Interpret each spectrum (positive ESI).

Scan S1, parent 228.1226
picco 55.9345 int. 3
picco 60.0445 int. 2
picco 80.0491 int. 14 <C5H6N+>
picco 81.0697 int. 3
picco 84.0442 int. 3
picco 84.0807 int. 3
picco 86.0960 int. 6 <C5H12N+>
picco 88.0389 int. 19 <C3H6NO2+>
picco 95.0851 int. 9 <C7H11+>
picco 102.0548 int. 3
picco 108.0804 int. 2
picco 122.0960 int. 47 <C8H12N+>
picco 123.0802 int. 5 <C8H11O+>
picco 126.0545 int. 17 <C6H8NO2+>
picco 129.1019 int. 5
picco 150.0908 int. 13 <C9H12NO+ (C2H6O3 lost)>
picco 156.1014 int. 3
picco 164.1066 int. 3
picco 168.0648 int. 3
picco 168.1013 int. 92 <C9H14NO2+ (C2H4O2 lost)>
picco 169.0486 int. 2
picco 178.0859 int. 3
picco 182.1167 int. 9 <C10H16NO2+ (CH2O2 lost)>
picco 196.0961 int. 3
picco 205.0029 int. 6
picco 210.1117 int. 9 <C11H16NO3+ (H2O lost)>
picco 210.1480 int. 7
picco 228.1220 int. 100 <C11H18NO4+ (precursor)>
Result: Composition C11H18NO4+; not identified further. Likely class: Carboxylic acids and derivatives. Retention 126 s.

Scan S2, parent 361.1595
picco 84.0438 int. 1
picco 144.0655 int. 1
picco 180.0649 int. 1
picco 184.0834 int. 2
picco 185.0908 int. 1
picco 212.0778 int. 1
picco 213.0864 int. 1 <C9H13N2O4+>
picco 237.0863 int. 1
picco 239.1025 int. 1
picco 244.1042 int. 4 <C10H16N2O5+•>
picco 245.0889 int. 1
picco 251.1013 int. 1 <C12H15N2O4+>
picco 255.0960 int. 1 <C11H15N2O5+>
picco 257.1119 int. 1
picco 268.1040 int. 4 <C12H16N2O5+•>
picco 269.1118 int. 18 <C12H17N2O5+ (C3H8O3 lost)>
picco 286.1154 int. 1
picco 287.1227 int. 1 <C12H19N2O6+ (C3H6O2 lost)>
picco 293.1118 int. 1 <C14H17N2O5+ (CH8O3 lost)>
picco 296.0988 int. 6 <C13H16N2O6+•>
picco 297.1068 int. 2 <C13H17N2O6+ (C2H8O2 lost)>
picco 301.1371 int. 1
picco 315.1167 int. 2
picco 316.1244 int. 1
picco 328.1248 int. 10 <C14H20N2O7+•>
picco 331.1485 int. 2 <C14H23N2O7+ (CH2O lost)>
picco 346.1352 int. 6 <C14H22N2O8+•>
picco 361.1587 int. 100 <C15H25N2O8+ (precursor)>
Result: Ion C15H25N2O8+, likely [M+H]+ of C15H24N2O8; structure open. Retention 132 s.

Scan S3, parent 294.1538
picco 58.0651 int. 10 <C3H8N+>
picco 60.0444 int. 10 <C2H6NO+>
picco 70.0649 int. 16 <C4H8N+>
picco 74.0597 int. 13 <C3H8NO+>
picco 83.0487 int. 10 <C5H7O+>
picco 84.0440 int. 13 <C4H6NO+>
picco 84.0804 int. 10 <C5H10N+>
picco 85.0281 int. 15 <C4H5O2+>
picco 86.0596 int. 13 <C4H8NO+>
picco 88.0753 int. 11 <C4H10NO+>
picco 98.0597 int. 11 <C5H8NO+>
picco 110.0596 int. 14 <C6H8NO+>
picco 111.0437 int. 13 <C6H7O2+>
picco 116.0701 int. 11 <C5H10NO2+>
picco 124.0751 int. 10 <C7H10NO+>
picco 126.0543 int. 15 <C6H8NO2+>
picco 128.0698 int. 11 <C6H10NO2+>
picco 134.0596 int. 13 <C8H8NO+>
picco 140.0701 int. 12 <C7H10NO2+>
picco 144.0648 int. 23 <C6H10NO3+>
picco 152.0701 int. 14 <C8H10NO2+>
picco 184.0967 int. 9 <C9H14NO3+>
picco 194.1165 int. 9 <C11H16NO2+>
picco 212.0903 int. 16 <C10H14NO4+ (C2H10O3 lost)>
picco 226.1058 int. 15
picco 244.1167 int. 41 <C11H18NO5+ (CH6O2 lost)>
picco 262.1271 int. 100 <C11H20NO6+ (CH4O lost)>
picco 276.1429 int. 24 <C12H22NO6+ (H2O lost)>
Result: Ion C12H24NO7+, likely [M+H]+ of C12H23NO7; structure open. Likely class: Organooxygen compounds. Retention 136 s.

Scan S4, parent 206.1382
picco 69.0697 int. 9 <C5H9+>
picco 71.0489 int. 16 <C4H7O+>
picco 74.0597 int. 63 <C3H8NO+>
picco 84.0803 int. 9 <C5H10N+>
picco 86.0597 int. 9 <C4H8NO+>
picco 86.0960 int. 74 <C5H12N+>
picco 88.0753 int. 14 <C4H10NO+>
picco 97.0644 int. 27 <C6H9O+>
picco 98.0596 int. 14 <C5H8NO+>
picco 99.0435 int. 88 <C5H7O2+>
picco 100.0750 int. 8 <C5H10NO+>
picco 102.0545 int. 7 <C4H8NO2+>
picco 108.0155 int. 10
picco 112.0751 int. 17 <C6H10NO+ (C3H10O3 lost)>
picco 113.0591 int. 10 <C6H9O2+ (C3H11NO2 lost)>
picco 114.0544 int. 12
picco 114.0907 int. 7 <C6H12NO+ (C3H8O3 lost)>
picco 118.0856 int. 71 <C5H12NO2+ (C4H8O2 lost)>
picco 132.1012 int. 22 <C6H14NO2+ (C3H6O2 lost)>
picco 142.0857 int. 7 <C7H12NO2+ (C2H8O2 lost)>
picco 142.9887 int. 9
picco 143.9921 int. 19
picco 152.0559 int. 9
picco 156.0646 int. 14
picco 156.1011 int. 12 <C8H14NO2+ (CH6O2 lost)>
picco 174.1117 int. 32 <C8H16NO3+ (CH4O lost)>
picco 188.1058 int. 9
picco 206.1369 int. 100 <C9H20NO4+ (precursor)>
Result: Composition C9H20NO4+; not identified further. Retention 137 s.

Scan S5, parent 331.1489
picco 70.0648 int. 1 <C4H8N+>
picco 72.0803 int. 1 <C4H10N+>
picco 83.0485 int. 1 <C5H7O+>
picco 84.0438 int. 1 <C4H6NO+>
picco 84.0803 int. 1 <C5H10N+>
picco 86.0595 int. 1 <C4H8NO+>
picco 86.0960 int. 2 <C5H12N+>
picco 90.0544 int. 1 <C3H8NO2+>
picco 110.0593 int. 1 <C6H8NO+>
picco 111.0545 int. 1 <C5H7N2O+>
picco 129.1016 int. 2 <C6H13N2O+>
picco 134.0596 int. 1 <C8H8NO+>
picco 168.0645 int. 2 <C8H10NO3+>
picco 194.0806 int. 2 <C10H12NO3+>
picco 195.0641 int. 1 <C10H11O4+>
picco 209.0912 int. 3 <C10H13N2O3+>
picco 221.0920 int. 1 <C11H13N2O3+>
picco 225.0863 int. 2 <C10H13N2O4+>
picco 235.1071 int. 1 <C12H15N2O3+ (C2H8O4 lost)>
picco 239.1019 int. 1 <C11H15N2O4+ (C3H8O3 lost)>
picco 256.1041 int. 14 <C11H16N2O5+•>
picco 257.1121 int. 10 <C11H17N2O5+ (C3H6O2 lost)>
picco 284.0999 int. 2
picco 285.1070 int. 6 <C12H17N2O6+ (C2H6O lost)>
picco 295.1264 int. 2
picco 313.1423 int. 2
picco 316.1249 int. 21 <C13H20N2O7+•>
picco 331.1486 int. 100 <C14H23N2O7+ (precursor)>
Result: Ion C14H23N2O7+, likely [M+H]+ of C14H22N2O7; structure open. Likely class: Carboxylic acids and derivatives. Retention 138 s.

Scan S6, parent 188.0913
picco 55.9345 int. 10
picco 56.0495 int. 7 <C3H6N+>
picco 60.0444 int. 39 <C2H6NO+>
picco 69.0333 int. 37 <C4H5O+>
picco 70.0648 int. 6 <C4H8N+>
picco 72.0441 int. 13 <C3H6NO+>
picco 75.0437 int. 8 <C3H7O2+>
picco 82.0648 int. 11 <C5H8N+>
picco 83.0487 int. 30 <C5H7O+>
picco 84.0440 int. 99 <C4H6NO+>
picco 84.0804 int. 6 <C5H10N+>
picco 85.0280 int. 25 <C4H5O2+>
picco 86.0596 int. 18 <C4H8NO+>
picco 86.0960 int. 13 <C5H12N+>
picco 87.0437 int. 12 <C4H7O2+>
picco 96.0440 int. 8 <C5H6NO+ (C3H8O3 lost)>
picco 100.0752 int. 14 <C5H10NO+ (C3H4O3 lost)>
picco 110.0596 int. 33 <C6H8NO+ (C2H6O3 lost)>
picco 111.0435 int. 53 <C6H7O2+ (C2H7NO2 lost)>
picco 114.0544 int. 9 <C5H8NO2+ (C3H6O2 lost)>
picco 126.0544 int. 32 <C6H8NO2+ (C2H6O2 lost)>
picco 128.0700 int. 100 <C6H10NO2+ (C2H4O2 lost)>
picco 129.0540 int. 25 <C6H9O3+ (C2H5NO lost)>
picco 140.0698 int. 10 <C7H10NO2+ (CH4O2 lost)>
picco 146.0805 int. 31 <C6H12NO3+ (C2H2O lost)>
picco 152.0701 int. 6 <C8H10NO2+ (2 H2O lost)>
picco 170.0803 int. 34 <C8H12NO3+ (H2O lost)>
picco 188.0910 int. 71 <C8H14NO4+ (precursor)>
Result: Composition C8H14NO4+; not identified further. Likely class: Organooxygen compounds. Retention 141 s.

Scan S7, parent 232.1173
picco 59.0490 int. 12 <C3H7O+>
picco 69.0332 int. 11 <C4H5O+>
picco 70.0648 int. 11 <C4H8N+>
picco 74.0597 int. 11 <C3H8NO+>
picco 83.0486 int. 30 <C5H7O+>
picco 84.0439 int. 100 <C4H6NO+>
picco 85.0279 int. 29 <C4H5O2+>
picco 86.0594 int. 16 <C4H8NO+>
picco 87.0436 int. 12 <C4H7O2+>
picco 98.0594 int. 15 <C5H8NO+>
picco 99.0072 int. 10 <C4H3O3+>
picco 99.0436 int. 11 <C5H7O2+>
picco 104.0701 int. 15 <C4H10NO2+>
picco 110.0593 int. 11 <C6H8NO+>
picco 111.0434 int. 43 <C6H7O2+>
picco 116.0701 int. 15 <C5H10NO2+>
picco 126.0542 int. 84 <C6H8NO2+>
picco 128.0698 int. 35 <C6H10NO2+>
picco 129.0540 int. 15 <C6H9O3+>
picco 138.0542 int. 11 <C7H8NO2+ (C3H10O3 lost)>
picco 140.0697 int. 20 <C7H10NO2+ (C3H8O3 lost)>
picco 146.0805 int. 12 <C6H12NO3+ (C4H6O2 lost)>
picco 154.0490 int. 25 <C7H8NO3+ (C3H10O2 lost)>
picco 154.0851 int. 10 <C8H12NO2+ (C2H6O3 lost)>
picco 172.0596 int. 18 <C7H10NO4+ (C3H8O lost)>
picco 196.0596 int. 16
picco 200.0901 int. 10
picco 214.1052 int. 24
Result: Composition C10H18NO5+; not identified further. Retention 145 s.

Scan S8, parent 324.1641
picco 56.0496 int. 8 <C3H6N+>
picco 60.0442 int. 6 <C2H6NO+>
picco 70.0648 int. 7 <C4H8N+>
picco 72.0440 int. 7 <C3H6NO+>
picco 73.0644 int. 6 <C4H9O+>
picco 74.0597 int. 22 <C3H8NO+>
picco 84.0439 int. 9 <C4H6NO+>
picco 87.0436 int. 29 <C4H7O2+>
picco 88.0751 int. 11 <C4H10NO+>
picco 94.0646 int. 7 <C6H8N+>
picco 95.0485 int. 8 <C6H7O+>
picco 98.0595 int. 16 <C5H8NO+>
picco 113.0593 int. 5 <C6H9O2+>
picco 116.0699 int. 8 <C5H10NO2+>
picco 123.0431 int. 5 <C7H7O2+>
picco 127.0386 int. 8 <C6H7O3+>
picco 130.0856 int. 83 <C6H12NO2+>
picco 131.0697 int. 8 <C6H11O3+>
picco 146.0802 int. 12 <C6H12NO3+>
picco 148.0963 int. 6 <C6H14NO3+>
picco 158.0809 int. 9 <C7H12NO3+>
picco 190.1059 int. 7
picco 224.0896 int. 6
picco 242.1015 int. 8 <C11H16NO5+ (C2H10O3 lost)>
picco 256.1169 int. 6 <C12H18NO5+ (CH8O3 lost)>
picco 260.1115 int. 16 <C11H18NO6+ (C2H8O2 lost)>
picco 274.1271 int. 13 <C12H20NO6+ (CH6O2 lost)>
picco 292.1374 int. 100 <C12H22NO7+ (CH4O lost)>
Result: Ion C13H26NO8+, likely [M+H]+ of C13H25NO8; structure open. Likely class: Organooxygen compounds. Retention 147 s.

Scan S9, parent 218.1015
picco 60.0443 int. 10 <C2H6NO+>
picco 69.0333 int. 7 <C4H5O+>
picco 70.0649 int. 5 <C4H8N+>
picco 71.0488 int. 8 <C4H7O+>
picco 72.0805 int. 11 <C4H10N+>
picco 75.0436 int. 6 <C3H7O2+>
picco 83.0486 int. 7 <C5H7O+>
picco 84.0439 int. 42 <C4H6NO+>
picco 84.0802 int. 9 <C5H10N+>
picco 85.0278 int. 8 <C4H5O2+>
picco 86.0594 int. 5 <C4H8NO+>
picco 88.0388 int. 8 <C3H6NO2+>
picco 96.0437 int. 14 <C5H6NO+>
picco 98.0595 int. 17 <C5H8NO+>
picco 99.0434 int. 19 <C5H7O2+>
picco 111.0434 int. 17 <C6H7O2+>
picco 113.0587 int. 6 <C6H9O2+>
picco 114.0545 int. 10 <C5H8NO2+>
picco 126.0542 int. 61 <C6H8NO2+ (C3H8O3 lost)>
picco 128.0701 int. 9 <C6H10NO2+ (C3H6O3 lost)>
picco 138.0542 int. 100 <C7H8NO2+ (C2H8O3 lost)>
picco 140.0698 int. 14 <C7H10NO2+ (C2H6O3 lost)>
picco 144.0648 int. 10 <C6H10NO3+ (C3H6O2 lost)>
picco 156.0643 int. 7 <C7H10NO3+ (C2H6O2 lost)>
picco 158.0801 int. 14 <C7H12NO3+ (C2H4O2 lost)>
picco 168.0645 int. 22 <C8H10NO3+ (CH6O2 lost)>
picco 182.0798 int. 10 <C9H12NO3+ (2 H2O lost)>
picco 200.0909 int. 9 <C9H14NO4+ (H2O lost)>
Result: Composition C9H16NO5+; not identified further. Retention 147 s.

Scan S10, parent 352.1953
picco 58.0651 int. 8 <C3H8N+>
picco 70.0649 int. 9 <C4H8N+>
picco 74.0597 int. 36 <C3H8NO+>
picco 83.0486 int. 9 <C5H7O+>
picco 84.0439 int. 11 <C4H6NO+>
picco 84.0803 int. 11 <C5H10N+>
picco 85.0279 int. 9 <C4H5O2+>
picco 86.0594 int. 6 <C4H8NO+>
picco 87.0435 int. 9 <C4H7O2+>
picco 88.0752 int. 22 <C4H10NO+>
picco 98.0595 int. 55 <C5H8NO+>
picco 99.0436 int. 6 <C5H7O2+>
picco 100.0752 int. 12 <C5H10NO+>
picco 101.0593 int. 8 <C5H9O2+>
picco 111.0434 int. 7 <C6H7O2+>
picco 112.0752 int. 15 <C6H10NO+>
picco 114.0907 int. 7 <C6H12NO+>
picco 116.0700 int. 24 <C5H10NO2+>
picco 118.0856 int. 34 <C5H12NO2+>
picco 130.0854 int. 9 <C6H12NO2+>
picco 132.1010 int. 16 <C6H14NO2+>
picco 142.0855 int. 36 <C7H12NO2+>
picco 156.1010 int. 9 <C8H14NO2+>
picco 160.0960 int. 23 <C7H14NO3+>
picco 174.1116 int. 100 <C8H16NO3+>
picco 320.1678 int. 14
picco 334.1880 int. 6
picco 352.1913 int. 33
Result: Ion C15H30NO8+, likely [M+H]+ of C15H29NO8; structure open. Likely class: Organooxygen compounds. Retention 148 s.

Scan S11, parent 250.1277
picco 58.0651 int. 12 <C3H8N+>
picco 60.0443 int. 19 <C2H6NO+>
picco 70.0648 int. 20 <C4H8N+>
picco 74.0596 int. 23 <C3H8NO+>
picco 82.0646 int. 32 <C5H8N+>
picco 84.0439 int. 38 <C4H6NO+>
picco 84.0804 int. 13 <C5H10N+>
picco 86.0595 int. 23 <C4H8NO+>
picco 98.0594 int. 22 <C5H8NO+>
picco 100.0751 int. 31 <C5H10NO+>
picco 110.0593 int. 25 <C6H8NO+>
picco 111.0436 int. 14 <C6H7O2+>
picco 113.9630 int. 15
picco 114.0908 int. 20 <C6H12NO+>
picco 118.0492 int. 13 <C4H8NO3+>
picco 126.0543 int. 34 <C6H8NO2+>
picco 128.0698 int. 51 <C6H10NO2+>
picco 131.9733 int. 13
picco 138.0544 int. 25 <C7H8NO2+>
picco 140.0698 int. 33 <C7H10NO2+>
picco 141.0536 int. 14 <C7H9O3+>
picco 142.0855 int. 25 <C7H12NO2+>
picco 160.0959 int. 100 <C7H14NO3+ (C3H6O3 lost)>
picco 200.0914 int. 15 <C9H14NO4+ (CH6O2 lost)>
picco 204.0996 int. 13
picco 218.1013 int. 27 <C9H16NO5+ (CH4O lost)>
picco 232.0966 int. 21
picco 232.1356 int. 15
Result: Ion C10H20NO6+, likely [M+H]+ of C10H19NO6; structure open. Retention 149 s.

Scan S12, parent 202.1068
picco 55.9344 int. 5
picco 60.0443 int. 15 <C2H6NO+>
picco 75.0437 int. 83 <C3H7O2+>
picco 83.0486 int. 14 <C5H7O+>
picco 84.0439 int. 100 <C4H6NO+>
picco 86.0958 int. 8 <C5H12N+>
picco 96.0438 int. 7 <C5H6NO+>
picco 96.0802 int. 6 <C6H10N+>
picco 97.0643 int. 24 <C6H9O+>
picco 98.0595 int. 15 <C5H8NO+>
picco 99.0434 int. 46 <C5H7O2+>
picco 100.0751 int. 8 <C5H10NO+>
picco 101.0591 int. 7 <C5H9O2+>
picco 110.0594 int. 9 <C6H8NO+ (C3H8O3 lost)>
picco 111.0434 int. 15 <C6H7O2+ (C3H9NO2 lost)>
picco 119.0697 int. 7 <C5H11O3+ (C4H5NO lost)>
picco 124.0750 int. 11 <C7H10NO+ (C2H6O3 lost)>
picco 125.0590 int. 18 <C7H9O2+ (C2H7NO2 lost)>
picco 126.0542 int. 7 <C6H8NO2+ (C3H8O2 lost)>
picco 128.0699 int. 13 <C6H10NO2+ (C3H6O2 lost)>
picco 140.0700 int. 5 <C7H10NO2+ (C2H6O2 lost)>
picco 142.0855 int. 24 <C7H12NO2+ (C2H4O2 lost)>
picco 143.0331 int. 11 <C6H7O4+ (C3H9N lost)>
picco 143.0694 int. 10 <C7H11O3+ (C2H5NO lost)>
picco 156.1010 int. 5 <C8H14NO2+ (CH2O2 lost)>
picco 170.0800 int. 9 <C8H12NO3+ (CH4O lost)>
picco 184.0957 int. 11 <C9H14NO3+ (H2O lost)>
picco 202.1053 int. 33 <C9H16NO4+ (precursor)>
Result: Composition C9H16NO4+; not identified further. Retention 150 s.

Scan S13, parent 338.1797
picco 58.0651 int. 8 <C3H8N+>
picco 70.0648 int. 6 <C4H8N+>
picco 72.0442 int. 5 <C3H6NO+>
picco 72.0803 int. 5 <C4H10N+>
picco 74.0596 int. 20 <C3H8NO+>
picco 82.0647 int. 6 <C5H8N+>
picco 83.0486 int. 5 <C5H7O+>
picco 84.0439 int. 15 <C4H6NO+>
picco 85.0279 int. 7 <C4H5O2+>
picco 86.0594 int. 5 <C4H8NO+>
picco 87.0436 int. 10 <C4H7O2+>
picco 88.0752 int. 11 <C4H10NO+>
picco 98.0594 int. 14 <C5H8NO+>
picco 100.0751 int. 5 <C5H10NO+>
picco 102.0545 int. 6 <C4H8NO2+>
picco 110.0593 int. 5 <C6H8NO+>
picco 114.0908 int. 5 <C6H12NO+>
picco 116.0699 int. 6 <C5H10NO2+>
picco 118.0855 int. 11 <C5H12NO2+>
picco 128.0699 int. 8 <C6H10NO2+>
picco 130.0858 int. 9 <C6H12NO2+>
picco 142.0856 int. 11 <C7H12NO2+>
picco 144.1013 int. 7 <C7H14NO2+>
picco 146.0804 int. 20 <C6H12NO3+>
picco 160.0959 int. 100 <C7H14NO3+>
picco 288.1411 int. 5
picco 306.1529 int. 27
picco 320.1704 int. 7 <C14H26NO7+ (H2O lost)>
Result: Ion C14H28NO8+, likely [M+H]+ of C14H27NO8; structure open. Likely class: Organooxygen compounds. Retention 150 s.

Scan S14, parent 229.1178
picco 60.0444 int. 7 <C2H6NO+>
picco 69.0333 int. 4 <C4H5O+>
picco 70.0649 int. 8 <C4H8N+>
picco 72.0805 int. 5 <C4H10N+>
picco 82.0647 int. 34 <C5H8N+>
picco 84.0438 int. 6 <C4H6NO+>
picco 84.0803 int. 5 <C5H10N+>
picco 86.0597 int. 4 <C4H8NO+>
picco 86.0960 int. 7 <C5H12N+>
picco 90.9472 int. 5
picco 98.0596 int. 23 <C5H8NO+>
picco 109.0756 int. 21 <C6H9N2+>
picco 110.0596 int. 100 <C6H8NO+>
picco 111.0436 int. 5 <C6H7O2+>
picco 124.0752 int. 4 <C7H10NO+>
picco 125.0704 int. 6 <C6H9N2O+>
picco 126.0544 int. 4
picco 127.0860 int. 39 <C6H11N2O+>
picco 128.0700 int. 27 <C6H10NO2+>
picco 140.0700 int. 4
picco 151.0858 int. 48 <C8H11N2O+ (C2H6O3 lost)>
picco 152.0698 int. 36 <C8H10NO2+ (C2H7NO2 lost)>
picco 169.0964 int. 94 <C8H13N2O2+ (C2H4O2 lost)>
picco 187.1066 int. 7 <C8H15N2O3+ (C2H2O lost)>
picco 193.0970 int. 5 <C10H13N2O2+ (2 H2O lost)>
picco 205.9874 int. 4
picco 211.1067 int. 48 <C10H15N2O3+ (H2O lost)>
picco 229.1196 int. 11 <C10H17N2O4+ (precursor)>
Result: Composition C10H17N2O4+; not identified further. Retention 151 s.
Structure candidates for C10H18N2O5 [M+H-H2O]+, most likely first: CC(=O)NC1C(O)OC(C)C(O)C1NC(C)=O 5%; 2,4-diacetamido-2,4,6-trideoxy-altrose, CC(=O)NC1C(C)OC(O)C(NC(C)=O)C1O 5%; something else 90%

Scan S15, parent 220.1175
picco 60.0444 int. 19 <C2H6NO+>
picco 70.0649 int. 17 <C4H8N+>
picco 72.0805 int. 12 <C4H10N+>
picco 82.0649 int. 12 <C5H8N+>
picco 83.0487 int. 20 <C5H7O+>
picco 84.0440 int. 37 <C4H6NO+>
picco 86.0597 int. 17 <C4H8NO+>
picco 86.0960 int. 13 <C5H12N+>
picco 88.0753 int. 42 <C4H10NO+>
picco 96.0438 int. 17 <C5H6NO+>
picco 99.0436 int. 14 <C5H7O2+>
picco 100.0752 int. 18 <C5H10NO+>
picco 110.0596 int. 19 <C6H8NO+>
picco 111.0436 int. 42 <C6H7O2+>
picco 112.0751 int. 15 <C6H10NO+>
picco 114.0545 int. 22 <C5H8NO2+>
picco 116.0701 int. 23 <C5H10NO2+>
picco 120.0570 int. 15 <C8H8O+•>
picco 126.0544 int. 47 <C6H8NO2+ (C3H10O3 lost)>
picco 126.0909 int. 13 <C7H12NO+ (C2H6O4 lost)>
picco 128.0701 int. 100 <C6H10NO2+ (C3H8O3 lost)>
picco 132.1013 int. 48 <C6H14NO2+ (C3H4O3 lost)>
picco 152.0700 int. 12 <C8H10NO2+ (CH8O3 lost)>
picco 156.0649 int. 16 <C7H10NO3+ (C2H8O2 lost)>
picco 167.9712 int. 13
picco 170.0805 int. 84 <C8H12NO3+ (CH6O2 lost)>
picco 188.0914 int. 29 <C8H14NO4+ (CH4O lost)>
picco 188.1269 int. 12
Result: Ion C9H18NO5+, likely [M+H]+ of C9H17NO5; structure open. Likely class: Organooxygen compounds. Retention 153 s.

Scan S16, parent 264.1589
picco 60.0443 int. 1 <C2H6NO+>
picco 70.0649 int. 1 <C4H8N+>
picco 74.0596 int. 1 <C3H8NO+>
picco 83.0487 int. 1 <C5H7O+>
picco 84.0440 int. 5 <C4H6NO+>
picco 84.0804 int. 1 <C5H10N+>
picco 86.0596 int. 1 <C4H8NO+>
picco 87.0435 int. 1 <C4H7O2+>
picco 110.0597 int. 1 <C6H8NO+>
picco 111.0433 int. 1 <C6H7O2+>
picco 126.0544 int. 10 <C6H8NO2+>
picco 128.0701 int. 2 <C6H10NO2+>
picco 136.0752 int. 1 <C8H10NO+>
picco 144.0646 int. 1 <C6H10NO3+>
picco 146.0803 int. 1 <C6H12NO3+>
picco 154.0491 int. 1 <C7H8NO3+>
picco 196.0597 int. 1
picco 196.0962 int. 1 <C10H14NO3+ (C5H8 lost)>
picco 214.1068 int. 2
picco 218.1159 int. 1
picco 220.1316 int. 1
picco 232.0806 int. 1
picco 232.1168 int. 2
picco 246.0739 int. 1
picco 246.1101 int. 2
picco 246.1512 int. 1
picco 247.1073 int. 1
picco 264.1584 int. 100 <C15H22NO3+ (precursor)>
Result: Composition C15H22NO3+; not identified further. Retention 154 s.

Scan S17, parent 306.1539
picco 58.0652 int. 18 <C3H8N+>
picco 60.0444 int. 13 <C2H6NO+>
picco 70.0650 int. 19 <C4H8N+>
picco 71.0488 int. 11 <C4H7O+>
picco 72.0805 int. 12 <C4H10N+>
picco 73.0645 int. 18 <C4H9O+>
picco 74.0597 int. 27 <C3H8NO+>
picco 83.0487 int. 13 <C5H7O+>
picco 84.0440 int. 27 <C4H6NO+>
picco 85.0280 int. 14 <C4H5O2+>
picco 87.0436 int. 35 <C4H7O2+>
picco 88.0753 int. 27 <C4H10NO+>
picco 94.0647 int. 12 <C6H8N+>
picco 95.0487 int. 11 <C6H7O+>
picco 98.0596 int. 26 <C5H8NO+>
picco 99.0437 int. 17 <C5H7O2+>
picco 111.0800 int. 30 <C7H11O+>
picco 112.0753 int. 14 <C6H10NO+>
picco 113.0591 int. 11 <C6H9O2+>
picco 116.0701 int. 24 <C5H10NO2+>
picco 126.0544 int. 18 <C6H8NO2+>
picco 130.0857 int. 100 <C6H12NO2+>
picco 131.0697 int. 22 <C6H11O3+>
picco 136.0754 int. 11 <C8H10NO+>
picco 144.1018 int. 14 <C7H14NO2+>
picco 148.0963 int. 12 <C6H14NO3+>
picco 274.1268 int. 28
picco 288.1461 int. 20
Result: Tentative composition C13H24NO7+. Retention 155 s.

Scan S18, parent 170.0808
picco 55.0543 int. 4
picco 60.0444 int. 8 <C2H6NO+>
picco 69.0334 int. 3
picco 82.0647 int. 16 <C5H8N+ (C3H4O3 lost)>
picco 83.0487 int. 36 <C5H7O+ (C3H5NO2 lost)>
picco 84.0440 int. 20 <C4H6NO+ (C4H6O2 lost)>
picco 86.0596 int. 11 <C4H8NO+ (C4H4O2 lost)>
picco 96.0439 int. 5 <C5H6NO+ (C3H6O2 lost)>
picco 98.0596 int. 9 <C5H8NO+ (C3H4O2 lost)>
picco 100.0752 int. 5 <C5H10NO+ (C3H2O2 lost)>
picco 110.0596 int. 22 <C6H8NO+ (C2H4O2 lost)>
picco 110.0959 int. 6
picco 111.0435 int. 74 <C6H7O2+ (C2H5NO lost)>
picco 111.0801 int. 3
picco 123.9652 int. 4
picco 124.0752 int. 6 <C7H10NO+ (CH2O2 lost)>
picco 126.0545 int. 6 <C6H8NO2+ (C2H4O lost)>
picco 128.0700 int. 100 <C6H10NO2+ (C2H2O lost)>
picco 128.9501 int. 4
picco 128.9703 int. 3
picco 138.0545 int. 4 <C7H8NO2+ (CH4O lost)>
picco 138.0905 int. 3
picco 146.9615 int. 8
picco 146.9813 int. 15
picco 152.0698 int. 8 <C8H10NO2+ (H2O lost)>
picco 152.1062 int. 3
picco 152.1427 int. 3
picco 170.0806 int. 16 <C8H12NO3+ (precursor)>
Result: Composition C8H12NO3+; not identified further. May be an in-source fragment. May be an in-source fragment of S15. Retention 157 s.

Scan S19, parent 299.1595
picco 56.0495 int. 2 <C3H6N+>
picco 60.0443 int. 2 <C2H6NO+>
picco 70.0649 int. 3 <C4H8N+>
picco 72.0805 int. 2 <C4H10N+>
picco 84.0438 int. 2 <C4H6NO+>
picco 84.0806 int. 2 <C5H10N+>
picco 88.0752 int. 2 <C4H10NO+>
picco 98.0594 int. 2 <C5H8NO+>
picco 111.0434 int. 2 <C6H7O2+>
picco 124.0750 int. 2 <C7H10NO+>
picco 126.0543 int. 2 <C6H8NO2+>
picco 128.0698 int. 2 <C6H10NO2+>
picco 138.0544 int. 3 <C7H8NO2+>
picco 138.0906 int. 2 <C8H12NO+>
picco 193.0961 int. 2 <C10H13N2O2+>
picco 208.9791 int. 8
picco 224.1146 int. 7 <C11H16N2O3+•>
picco 224.9740 int. 2
picco 225.1223 int. 11 <C11H17N2O3+ (C3H6O2 lost)>
picco 239.1378 int. 8 <C12H19N2O3+ (C2H4O2 lost)>
picco 252.1094 int. 16 <C12H16N2O4+•>
picco 253.1173 int. 11 <C12H17N2O4+ (C2H6O lost)>
picco 255.0952 int. 2
picco 267.1336 int. 2 <C13H19N2O4+ (CH4O lost)>
picco 281.1117 int. 4
picco 281.1493 int. 2 <C14H21N2O4+ (H2O lost)>
picco 284.1353 int. 10 <C13H20N2O5+•>
picco 299.1592 int. 100 <C14H23N2O5+ (precursor)>
Result: Tentative composition C14H23N2O5+. Retention 159 s.

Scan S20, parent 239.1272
picco 67.0542 int. 2
picco 70.0651 int. 2
picco 72.0806 int. 2
picco 75.0438 int. 5 <C3H7O2+>
picco 83.0488 int. 5 <C5H7O+>
picco 84.0442 int. 2
picco 84.0805 int. 2
picco 85.0280 int. 19 <C4H5O2+>
picco 86.0961 int. 2
picco 87.0439 int. 2
picco 93.0696 int. 2
picco 95.0488 int. 2
picco 98.0597 int. 2
picco 103.0384 int. 5 <C4H7O3+>
picco 111.0438 int. 3
picco 117.0541 int. 84 <C5H9O3+>
picco 117.9590 int. 2
picco 123.0799 int. 100 <C8H11O+>
picco 148.0752 int. 2
picco 179.0329 int. 2
picco 179.0814 int. 3
picco 180.0646 int. 2
picco 193.0966 int. 2
picco 194.0798 int. 2
picco 207.0759 int. 5
picco 207.1116 int. 2
picco 221.0917 int. 6
picco 221.1165 int. 5 <C13H17O3+ (H2O lost)>
Result: Ion C13H19O4+, likely [M+H]+ of C13H18O4; structure open. Retention 159 s.

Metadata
Source given for the study: environmental samples
Preparation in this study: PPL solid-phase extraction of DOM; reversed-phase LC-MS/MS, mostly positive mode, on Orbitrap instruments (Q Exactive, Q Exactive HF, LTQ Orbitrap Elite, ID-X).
Extract: PPL solid-phase extraction
Material: algae extract 5% in marine DOM
Method: laboratory 16
Project: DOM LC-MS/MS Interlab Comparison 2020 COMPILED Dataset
